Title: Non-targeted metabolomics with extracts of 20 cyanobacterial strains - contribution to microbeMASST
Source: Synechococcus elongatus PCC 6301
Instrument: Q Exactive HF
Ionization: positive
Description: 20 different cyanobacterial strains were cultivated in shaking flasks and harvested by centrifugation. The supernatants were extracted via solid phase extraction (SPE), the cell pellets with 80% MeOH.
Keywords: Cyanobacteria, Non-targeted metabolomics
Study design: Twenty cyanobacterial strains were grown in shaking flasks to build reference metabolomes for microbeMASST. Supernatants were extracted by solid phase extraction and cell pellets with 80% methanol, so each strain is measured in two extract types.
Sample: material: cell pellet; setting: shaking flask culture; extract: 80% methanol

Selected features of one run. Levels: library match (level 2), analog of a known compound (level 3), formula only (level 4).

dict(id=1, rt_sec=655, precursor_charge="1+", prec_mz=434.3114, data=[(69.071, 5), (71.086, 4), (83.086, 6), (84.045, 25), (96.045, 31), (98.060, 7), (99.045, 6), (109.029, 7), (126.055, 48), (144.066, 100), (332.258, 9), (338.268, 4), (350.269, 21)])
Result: Ion C22H44NO7+, likely [M+H]+ of C22H43NO7; structure open. Likely class: Organooxygen compounds. Estimated probability 0.99.
Peak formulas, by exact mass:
- 144.066 = C6H10NO3+
- 126.055 = C6H8NO2+
- 109.029 = C6H5O2+
- 99.045 = C5H7O2+
- 98.060 = C5H8NO+
- 96.045 = C5H6NO+
- 84.045 = C4H6NO+
- 83.086 = C6H11+
- 71.086 = C5H11+
- 69.071 = C5H9+
Structure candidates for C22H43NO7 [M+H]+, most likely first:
- CCCCCCCCCCCCCC(O)CC(=O)NC1C(O)OC(CO)C(O)C1O (in silico): 0.08
- CCCCCCCCCCCCCC(O)CC(=O)NC(C=O)C(O)C(O)C(O)CO (in silico): 0.07
- not listed: 0.85

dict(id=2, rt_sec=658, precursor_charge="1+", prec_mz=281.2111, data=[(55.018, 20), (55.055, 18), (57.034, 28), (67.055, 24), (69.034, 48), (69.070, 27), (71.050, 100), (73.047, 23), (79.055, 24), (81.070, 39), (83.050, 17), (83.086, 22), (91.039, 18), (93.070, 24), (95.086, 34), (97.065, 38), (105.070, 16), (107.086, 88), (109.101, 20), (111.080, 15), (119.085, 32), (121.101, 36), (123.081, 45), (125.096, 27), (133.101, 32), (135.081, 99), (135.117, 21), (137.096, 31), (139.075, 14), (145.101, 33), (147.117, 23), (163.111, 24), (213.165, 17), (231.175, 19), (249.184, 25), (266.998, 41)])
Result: The ion is C17H29O3+. Estimated probability 1.00.
Peak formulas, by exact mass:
- 231.175 = C16H23O+ (CH6O2 lost)
- 213.165 = C16H21+ (CH8O3 lost)
- 163.111 = C11H15O+
- 147.117 = C11H15+
- 145.101 = C11H13+
- 139.075 = C8H11O2+
- 137.096 = C9H13O+
- 135.117 = C10H15+
- 135.081 = C9H11O+
- 133.101 = C10H13+
- 125.096 = C8H13O+
- 123.081 = C8H11O+
- 121.101 = C9H13+
- 119.085 = C9H11+
- 111.080 = C7H11O+
- 109.101 = C8H13+
- 107.086 = C8H11+
- 105.070 = C8H9+
- 97.065 = C6H9O+
- 95.086 = C7H11+
- 93.070 = C7H9+
- 91.039 = C3H7O3+
- 83.086 = C6H11+
- 83.050 = C5H7O+
- 81.070 = C6H9+
- 79.055 = C6H7+
- 71.050 = C4H7O+
- 69.070 = C5H9+
- 69.034 = C4H5O+
- 67.055 = C5H7+
- 57.034 = C3H5O+
- 55.055 = C4H7+
- 55.018 = C3H3O+

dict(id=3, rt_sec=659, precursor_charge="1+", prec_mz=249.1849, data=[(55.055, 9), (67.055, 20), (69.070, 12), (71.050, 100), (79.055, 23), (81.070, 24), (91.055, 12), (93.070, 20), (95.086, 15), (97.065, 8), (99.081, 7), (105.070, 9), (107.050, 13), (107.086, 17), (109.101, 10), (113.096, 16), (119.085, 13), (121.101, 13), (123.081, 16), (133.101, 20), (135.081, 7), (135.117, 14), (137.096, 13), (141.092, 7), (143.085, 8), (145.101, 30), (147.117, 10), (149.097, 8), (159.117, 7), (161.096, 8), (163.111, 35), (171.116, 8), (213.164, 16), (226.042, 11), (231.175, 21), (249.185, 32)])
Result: The ion is C16H25O2+. Estimated probability 1.00. Co-elutes with 2, which gives this ion as a fragment: possibly formed in the source.
Peak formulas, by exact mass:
- 249.185 = precursor
- 231.175 = C16H23O+ (H2O lost)
- 213.164 = C16H21+ (2 H2O lost)
- 163.111 = C11H15O+ (C5H10O lost)
- 161.096 = C11H13O+ (C5H12O lost)
- 159.117 = C12H15+ (C4H10O2 lost)
- 149.097 = C10H13O+
- 147.117 = C11H15+
- 145.101 = C11H13+
- 141.092 = C8H13O2+
- 137.096 = C9H13O+
- 135.117 = C10H15+
- 135.081 = C9H11O+
- 133.101 = C10H13+
- 123.081 = C8H11O+
- 121.101 = C9H13+
- 119.085 = C9H11+
- 113.096 = C7H13O+
- 109.101 = C8H13+
- 107.086 = C8H11+
- 107.050 = C7H7O+
- 105.070 = C8H9+
- 99.081 = C6H11O+
- 97.065 = C6H9O+
- 95.086 = C7H11+
- 93.070 = C7H9+
- 91.055 = C7H7+
- 81.070 = C6H9+
- 79.055 = C6H7+
- 71.050 = C4H7O+
- 69.070 = C5H9+
- 67.055 = C5H7+
- 55.055 = C4H7+

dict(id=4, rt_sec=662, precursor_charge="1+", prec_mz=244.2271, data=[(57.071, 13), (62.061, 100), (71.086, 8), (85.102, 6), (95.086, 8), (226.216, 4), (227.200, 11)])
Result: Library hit: N-lauroylethanolamine; C14H29NO2; [M+H]+; CCCCCCCCCCCC(=O)NCCO. Chain isomers are possible. (Organic nitrogen compounds / Organonitrogen compounds).
Peak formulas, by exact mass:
- 227.200 = C14H27O2+ (NH3 lost)
- 95.086 = C7H11+
- 71.086 = C5H11+
- 62.061 = C2H8NO+
- 57.071 = C4H9+

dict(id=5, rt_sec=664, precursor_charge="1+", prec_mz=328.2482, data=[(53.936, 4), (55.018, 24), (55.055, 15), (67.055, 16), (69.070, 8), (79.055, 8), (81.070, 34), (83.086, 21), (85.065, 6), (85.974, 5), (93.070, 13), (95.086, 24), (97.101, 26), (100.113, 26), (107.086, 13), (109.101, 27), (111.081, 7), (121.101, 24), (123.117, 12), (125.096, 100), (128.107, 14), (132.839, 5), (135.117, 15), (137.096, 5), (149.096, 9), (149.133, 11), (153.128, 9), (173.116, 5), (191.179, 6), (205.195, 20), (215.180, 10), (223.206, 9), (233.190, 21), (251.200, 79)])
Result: The ion is C18H34NO4+. Estimated probability 0.99.
Peak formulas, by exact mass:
- 223.206 = C15H27O+
- 215.180 = C16H23+
- 205.195 = C15H25+
- 153.128 = C10H17O+
- 149.133 = C11H17+
- 149.096 = C10H13O+
- 137.096 = C9H13O+
- 135.117 = C10H15+
- 125.096 = C8H13O+
- 123.117 = C9H15+
- 121.101 = C9H13+
- 111.081 = C7H11O+
- 109.101 = C8H13+
- 107.086 = C8H11+
- 97.101 = C7H13+
- 95.086 = C7H11+
- 93.070 = C7H9+
- 85.065 = C5H9O+
- 83.086 = C6H11+
- 81.070 = C6H9+
- 79.055 = C6H7+
- 69.070 = C5H9+
- 67.055 = C5H7+
- 55.055 = C4H7+
- 55.018 = C3H3O+

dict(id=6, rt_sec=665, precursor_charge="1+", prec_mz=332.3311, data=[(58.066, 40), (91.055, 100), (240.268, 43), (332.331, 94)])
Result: [M]+ of C23H42N: Benzyl-dimethyl-tetradecylammonium, CCCCCCCCCCCCCC[N+](C)(C)Cc1ccccc1, or an isomer much like it. Likely class: Benzene and substituted derivatives. Estimated probability 0.96.
Peak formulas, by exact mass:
- 332.331 = precursor
- 240.268 = C16H34N+ (C7H8 lost)
- 91.055 = C7H7+
- 58.066 = C3H8N+
Structure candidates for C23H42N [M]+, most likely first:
- Benzyl-dimethyl-tetradecylammonium, CCCCCCCCCCCCCC[N+](C)(C)Cc1ccccc1: 0.96
- not listed: 0.04

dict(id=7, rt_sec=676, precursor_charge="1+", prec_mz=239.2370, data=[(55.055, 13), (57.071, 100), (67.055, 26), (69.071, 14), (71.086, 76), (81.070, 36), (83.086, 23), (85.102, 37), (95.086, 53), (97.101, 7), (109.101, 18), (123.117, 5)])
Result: The ion is C16H31O+. Likely class: Fatty Acyls. Estimated probability 1.00.
Peak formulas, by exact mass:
- 123.117 = C9H15+
- 109.101 = C8H13+
- 97.101 = C7H13+
- 95.086 = C7H11+
- 85.102 = C6H13+
- 83.086 = C6H11+
- 81.070 = C6H9+
- 71.086 = C5H11+
- 69.071 = C5H9+
- 67.055 = C5H7+
- 57.071 = C4H9+
- 55.055 = C4H7+

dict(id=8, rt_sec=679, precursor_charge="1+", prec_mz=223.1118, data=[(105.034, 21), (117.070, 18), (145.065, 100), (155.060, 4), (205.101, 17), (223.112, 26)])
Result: The ion is C16H15O+. May be an in-source fragment. Estimated probability 1.00.
Peak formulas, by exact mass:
- 223.112 = precursor
- 205.101 = C16H13+ (H2O lost)
- 145.065 = C10H9O+ (C6H6 lost)
- 117.070 = C9H9+
- 105.034 = C7H5O+

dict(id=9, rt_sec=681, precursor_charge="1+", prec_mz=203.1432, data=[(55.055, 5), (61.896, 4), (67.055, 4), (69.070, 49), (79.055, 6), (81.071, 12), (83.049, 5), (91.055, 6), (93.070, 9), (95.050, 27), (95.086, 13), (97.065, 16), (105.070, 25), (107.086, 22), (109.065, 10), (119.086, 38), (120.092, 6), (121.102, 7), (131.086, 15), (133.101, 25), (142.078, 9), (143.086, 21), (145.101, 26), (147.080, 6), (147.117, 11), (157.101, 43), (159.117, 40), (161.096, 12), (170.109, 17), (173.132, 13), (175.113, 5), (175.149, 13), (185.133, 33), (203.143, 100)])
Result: The ion is C14H19O+. Estimated probability 1.00.
Peak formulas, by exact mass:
- 203.143 = precursor
- 185.133 = C14H17+ (H2O lost)
- 175.149 = C13H19+ (CO lost)
- 175.113 = C12H15O+ (C2H4 lost)
- 173.132 = C13H17+ (CH2O lost)
- 170.109 = C13H14+•
- 161.096 = C11H13O+ (C3H6 lost)
- 159.117 = C12H15+ (C2H4O lost)
- 157.101 = C12H13+ (C2H6O lost)
- 147.117 = C11H15+ (C3H4O lost)
- 147.080 = C10H11O+ (C4H8 lost)
- 145.101 = C11H13+ (C3H6O lost)
- 143.086 = C11H11+ (C3H8O lost)
- 142.078 = C11H10+•
- 133.101 = C10H13+ (C4H6O lost)
- 131.086 = C10H11+ (C4H8O lost)
- 121.102 = C9H13+ (C5H6O lost)
- 119.086 = C9H11+ (C5H8O lost)
- 109.065 = C7H9O+ (C7H10 lost)
- 107.086 = C8H11+ (C6H8O lost)
- 105.070 = C8H9+ (C6H10O lost)
- 97.065 = C6H9O+
- 95.086 = C7H11+
- 95.050 = C6H7O+
- 93.070 = C7H9+
- 91.055 = C7H7+
- 83.049 = C5H7O+
- 81.071 = C6H9+
- 79.055 = C6H7+
- 69.070 = C5H9+
- 67.055 = C5H7+
- 55.055 = C4H7+

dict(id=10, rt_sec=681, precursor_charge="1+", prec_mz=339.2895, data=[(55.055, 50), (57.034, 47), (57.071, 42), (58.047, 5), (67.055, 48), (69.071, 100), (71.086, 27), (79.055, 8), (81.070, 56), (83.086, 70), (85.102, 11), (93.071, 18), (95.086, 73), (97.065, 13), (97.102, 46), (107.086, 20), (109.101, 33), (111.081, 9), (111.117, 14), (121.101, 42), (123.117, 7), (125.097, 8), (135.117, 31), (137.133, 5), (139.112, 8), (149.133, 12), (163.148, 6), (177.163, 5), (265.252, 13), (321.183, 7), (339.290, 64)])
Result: The ion is C21H39O3+. Likely class: Glycerolipids. Estimated probability 1.00.
Peak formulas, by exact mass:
- 339.290 = precursor
- 163.148 = C12H19+
- 149.133 = C11H17+
- 139.112 = C9H15O+
- 137.133 = C10H17+
- 135.117 = C10H15+
- 125.097 = C8H13O+
- 123.117 = C9H15+
- 121.101 = C9H13+
- 111.117 = C8H15+
- 111.081 = C7H11O+
- 109.101 = C8H13+
- 107.086 = C8H11+
- 97.102 = C7H13+
- 97.065 = C6H9O+
- 95.086 = C7H11+
- 93.071 = C7H9+
- 85.102 = C6H13+
- 83.086 = C6H11+
- 81.070 = C6H9+
- 79.055 = C6H7+
- 71.086 = C5H11+
- 69.071 = C5H9+
- 67.055 = C5H7+
- 57.071 = C4H9+
- 57.034 = C3H5O+
- 55.055 = C4H7+

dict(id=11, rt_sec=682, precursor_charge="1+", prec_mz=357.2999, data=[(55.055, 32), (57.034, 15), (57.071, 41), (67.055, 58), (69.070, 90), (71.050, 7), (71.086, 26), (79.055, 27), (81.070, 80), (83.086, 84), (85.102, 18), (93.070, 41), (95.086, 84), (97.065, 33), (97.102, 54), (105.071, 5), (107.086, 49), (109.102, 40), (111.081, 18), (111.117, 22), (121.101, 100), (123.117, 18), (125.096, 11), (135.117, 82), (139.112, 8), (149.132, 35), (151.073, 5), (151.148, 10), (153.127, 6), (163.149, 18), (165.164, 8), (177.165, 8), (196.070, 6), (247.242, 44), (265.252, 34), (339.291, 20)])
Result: [M+H]+ of MG 18:1, C21H40O4. Estimated probability 0.98.
Peak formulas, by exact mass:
- 339.291 = C21H39O3+ (H2O lost)
- 247.242 = C18H31+
- 177.165 = C13H21+
- 165.164 = C12H21+
- 163.149 = C12H19+
- 153.127 = C10H17O+
- 151.148 = C11H19+
- 149.132 = C11H17+
- 139.112 = C9H15O+
- 135.117 = C10H15+
- 125.096 = C8H13O+
- 123.117 = C9H15+
- 121.101 = C9H13+
- 111.117 = C8H15+
- 111.081 = C7H11O+
- 109.102 = C8H13+
- 107.086 = C8H11+
- 105.071 = C8H9+
- 97.102 = C7H13+
- 97.065 = C6H9O+
- 95.086 = C7H11+
- 93.070 = C7H9+
- 85.102 = C6H13+
- 83.086 = C6H11+
- 81.070 = C6H9+
- 79.055 = C6H7+
- 71.086 = C5H11+
- 71.050 = C4H7O+
- 69.070 = C5H9+
- 67.055 = C5H7+
- 57.071 = C4H9+
- 57.034 = C3H5O+
- 55.055 = C4H7+

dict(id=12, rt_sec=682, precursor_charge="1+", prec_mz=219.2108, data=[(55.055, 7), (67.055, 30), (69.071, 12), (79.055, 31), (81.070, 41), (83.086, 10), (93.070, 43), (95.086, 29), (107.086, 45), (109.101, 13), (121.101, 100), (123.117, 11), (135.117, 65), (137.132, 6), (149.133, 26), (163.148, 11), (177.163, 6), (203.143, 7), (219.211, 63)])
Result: The ion is C16H27+. Estimated probability 1.00.
Peak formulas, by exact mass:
- 219.211 = precursor
- 163.148 = C12H19+ (C4H8 lost)
- 149.133 = C11H17+ (C5H10 lost)
- 137.132 = C10H17+ (C6H10 lost)
- 135.117 = C10H15+ (C6H12 lost)
- 123.117 = C9H15+ (C7H12 lost)
- 121.101 = C9H13+ (C7H14 lost)
- 109.101 = C8H13+
- 107.086 = C8H11+
- 95.086 = C7H11+
- 93.070 = C7H9+
- 83.086 = C6H11+
- 81.070 = C6H9+
- 79.055 = C6H7+
- 69.071 = C5H9+
- 67.055 = C5H7+
- 55.055 = C4H7+

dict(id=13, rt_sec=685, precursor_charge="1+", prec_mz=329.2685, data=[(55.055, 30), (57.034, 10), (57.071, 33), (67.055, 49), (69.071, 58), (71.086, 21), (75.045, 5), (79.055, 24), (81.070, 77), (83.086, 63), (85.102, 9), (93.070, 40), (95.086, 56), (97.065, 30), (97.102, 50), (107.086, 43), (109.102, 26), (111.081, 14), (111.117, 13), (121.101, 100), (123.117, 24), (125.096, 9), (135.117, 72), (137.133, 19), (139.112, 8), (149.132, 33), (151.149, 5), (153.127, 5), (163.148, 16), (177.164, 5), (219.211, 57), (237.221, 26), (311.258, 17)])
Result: [M+H]+ of MG 16:1, C19H36O4. Estimated probability 0.98.
Peak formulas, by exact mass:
- 311.258 = C19H35O3+ (H2O lost)
- 237.221 = C16H29O+ (C3H8O3 lost)
- 219.211 = C16H27+
- 177.164 = C13H21+
- 163.148 = C12H19+
- 151.149 = C11H19+
- 149.132 = C11H17+
- 139.112 = C9H15O+
- 137.133 = C10H17+
- 135.117 = C10H15+
- 125.096 = C8H13O+
- 123.117 = C9H15+
- 121.101 = C9H13+
- 111.117 = C8H15+
- 111.081 = C7H11O+
- 109.102 = C8H13+
- 107.086 = C8H11+
- 97.102 = C7H13+
- 97.065 = C6H9O+
- 95.086 = C7H11+
- 93.070 = C7H9+
- 85.102 = C6H13+
- 83.086 = C6H11+
- 81.070 = C6H9+
- 79.055 = C6H7+
- 75.045 = C3H7O2+
- 71.086 = C5H11+
- 69.071 = C5H9+
- 67.055 = C5H7+
- 57.071 = C4H9+
- 57.034 = C3H5O+
- 55.055 = C4H7+

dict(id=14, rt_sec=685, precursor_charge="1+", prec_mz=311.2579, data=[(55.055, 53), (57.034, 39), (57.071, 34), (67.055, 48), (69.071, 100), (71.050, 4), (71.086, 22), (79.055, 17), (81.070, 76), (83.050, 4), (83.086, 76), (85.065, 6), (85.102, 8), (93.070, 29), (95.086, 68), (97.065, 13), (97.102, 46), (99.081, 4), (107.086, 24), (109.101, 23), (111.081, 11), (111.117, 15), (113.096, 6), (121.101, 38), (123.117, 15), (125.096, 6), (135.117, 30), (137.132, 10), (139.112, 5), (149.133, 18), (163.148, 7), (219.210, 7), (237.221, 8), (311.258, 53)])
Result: The ion is C19H35O3+. Likely class: Glycerolipids. Estimated probability 1.00.
Peak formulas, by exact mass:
- 311.258 = precursor
- 163.148 = C12H19+
- 149.133 = C11H17+
- 139.112 = C9H15O+
- 137.132 = C10H17+
- 135.117 = C10H15+
- 125.096 = C8H13O+
- 123.117 = C9H15+
- 121.101 = C9H13+
- 113.096 = C7H13O+
- 111.117 = C8H15+
- 111.081 = C7H11O+
- 109.101 = C8H13+
- 107.086 = C8H11+
- 99.081 = C6H11O+
- 97.102 = C7H13+
- 97.065 = C6H9O+
- 95.086 = C7H11+
- 93.070 = C7H9+
- 85.102 = C6H13+
- 85.065 = C5H9O+
- 83.086 = C6H11+
- 83.050 = C5H7O+
- 81.070 = C6H9+
- 79.055 = C6H7+
- 71.086 = C5H11+
- 71.050 = C4H7O+
- 69.071 = C5H9+
- 67.055 = C5H7+
- 57.071 = C4H9+
- 57.034 = C3H5O+
- 55.055 = C4H7+

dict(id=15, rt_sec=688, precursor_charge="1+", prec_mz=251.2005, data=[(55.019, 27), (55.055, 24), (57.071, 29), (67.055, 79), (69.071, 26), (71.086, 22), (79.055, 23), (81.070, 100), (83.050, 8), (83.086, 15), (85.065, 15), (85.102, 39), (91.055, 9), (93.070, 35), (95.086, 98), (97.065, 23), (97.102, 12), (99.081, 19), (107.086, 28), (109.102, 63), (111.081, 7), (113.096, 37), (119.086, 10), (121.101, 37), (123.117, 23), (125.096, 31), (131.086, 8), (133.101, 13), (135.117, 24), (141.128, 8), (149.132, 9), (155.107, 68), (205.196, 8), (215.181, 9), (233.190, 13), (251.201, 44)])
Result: The ion is C16H27O2+. Estimated probability 1.00.
Peak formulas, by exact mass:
- 251.201 = precursor
- 233.190 = C16H25O+ (H2O lost)
- 215.181 = C16H23+ (2 H2O lost)
- 205.196 = C15H25+ (CH2O2 lost)
- 155.107 = C9H15O2+ (C7H12 lost)
- 149.132 = C11H17+
- 141.128 = C9H17O+
- 135.117 = C10H15+
- 133.101 = C10H13+
- 131.086 = C10H11+
- 125.096 = C8H13O+
- 123.117 = C9H15+
- 121.101 = C9H13+
- 119.086 = C9H11+
- 113.096 = C7H13O+
- 111.081 = C7H11O+
- 109.102 = C8H13+
- 107.086 = C8H11+
- 99.081 = C6H11O+
- 97.102 = C7H13+
- 97.065 = C6H9O+
- 95.086 = C7H11+
- 93.070 = C7H9+
- 91.055 = C7H7+
- 85.102 = C6H13+
- 85.065 = C5H9O+
- 83.086 = C6H11+
- 83.050 = C5H7O+
- 81.070 = C6H9+
- 79.055 = C6H7+
- 71.086 = C5H11+
- 69.071 = C5H9+
- 67.055 = C5H7+
- 57.071 = C4H9+
- 55.055 = C4H7+
- 55.019 = C3H3O+

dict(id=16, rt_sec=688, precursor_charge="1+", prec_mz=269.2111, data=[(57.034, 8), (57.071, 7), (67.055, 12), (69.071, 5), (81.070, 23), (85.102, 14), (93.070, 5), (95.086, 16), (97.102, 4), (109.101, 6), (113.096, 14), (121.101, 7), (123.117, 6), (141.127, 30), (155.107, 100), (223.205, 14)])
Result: The ion is C16H29O3+. Estimated probability 0.99.
Peak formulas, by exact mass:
- 155.107 = C9H15O2+
- 141.127 = C9H17O+
- 123.117 = C9H15+
- 121.101 = C9H13+
- 113.096 = C7H13O+
- 109.101 = C8H13+
- 97.102 = C7H13+
- 95.086 = C7H11+
- 93.070 = C7H9+
- 85.102 = C6H13+
- 81.070 = C6H9+
- 69.071 = C5H9+
- 67.055 = C5H7+
- 57.071 = C4H9+
- 57.034 = C3H5O+

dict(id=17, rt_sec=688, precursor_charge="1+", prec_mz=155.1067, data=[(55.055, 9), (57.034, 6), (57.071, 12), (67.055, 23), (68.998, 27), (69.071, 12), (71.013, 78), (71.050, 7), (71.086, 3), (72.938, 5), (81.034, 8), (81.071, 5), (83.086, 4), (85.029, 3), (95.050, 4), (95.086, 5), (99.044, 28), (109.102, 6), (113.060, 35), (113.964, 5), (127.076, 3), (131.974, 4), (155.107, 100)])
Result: The ion is C9H15O2+. Estimated probability 0.99. Possibly an in-source product of 15.
Peak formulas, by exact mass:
- 155.107 = precursor
- 127.076 = C7H11O2+ (C2H4 lost)
- 113.060 = C6H9O2+ (C3H6 lost)
- 109.102 = C8H13+ (CH2O2 lost)
- 99.044 = C5H7O2+ (C4H8 lost)
- 95.086 = C7H11+ (C2H4O2 lost)
- 95.050 = C6H7O+ (C3H8O lost)
- 85.029 = C4H5O2+ (C5H10 lost)
- 83.086 = C6H11+ (C3H4O2 lost)
- 81.071 = C6H9+ (C3H6O2 lost)
- 81.034 = C5H5O+ (C4H10O lost)
- 71.086 = C5H11+ (C4H4O2 lost)
- 71.050 = C4H7O+ (C5H8O lost)
- 71.013 = C3H3O2+ (C6H12 lost)
- 69.071 = C5H9+ (C4H6O2 lost)
- 68.998 = C3HO2+ (C6H14 lost)
- 67.055 = C5H7+ (C4H8O2 lost)
- 57.071 = C4H9+ (C5H6O2 lost)
- 57.034 = C3H5O+ (C6H10O lost)
- 55.055 = C4H7+

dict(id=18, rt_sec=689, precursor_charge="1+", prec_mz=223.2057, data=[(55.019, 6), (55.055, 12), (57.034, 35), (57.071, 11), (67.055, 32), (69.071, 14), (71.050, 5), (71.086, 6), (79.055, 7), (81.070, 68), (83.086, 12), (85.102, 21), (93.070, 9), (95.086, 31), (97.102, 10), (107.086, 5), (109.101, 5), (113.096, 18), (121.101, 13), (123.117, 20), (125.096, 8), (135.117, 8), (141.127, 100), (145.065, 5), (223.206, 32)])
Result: The ion is C15H27O+. Estimated probability 1.00.
Peak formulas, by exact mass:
- 223.206 = precursor
- 141.127 = C9H17O+ (C6H10 lost)
- 135.117 = C10H15+ (C5H12O lost)
- 125.096 = C8H13O+ (C7H14 lost)
- 123.117 = C9H15+
- 121.101 = C9H13+
- 113.096 = C7H13O+
- 109.101 = C8H13+
- 107.086 = C8H11+
- 97.102 = C7H13+
- 95.086 = C7H11+
- 93.070 = C7H9+
- 85.102 = C6H13+
- 83.086 = C6H11+
- 81.070 = C6H9+
- 79.055 = C6H7+
- 71.086 = C5H11+
- 71.050 = C4H7O+
- 69.071 = C5H9+
- 67.055 = C5H7+
- 57.071 = C4H9+
- 57.034 = C3H5O+
- 55.055 = C4H7+
- 55.019 = C3H3O+
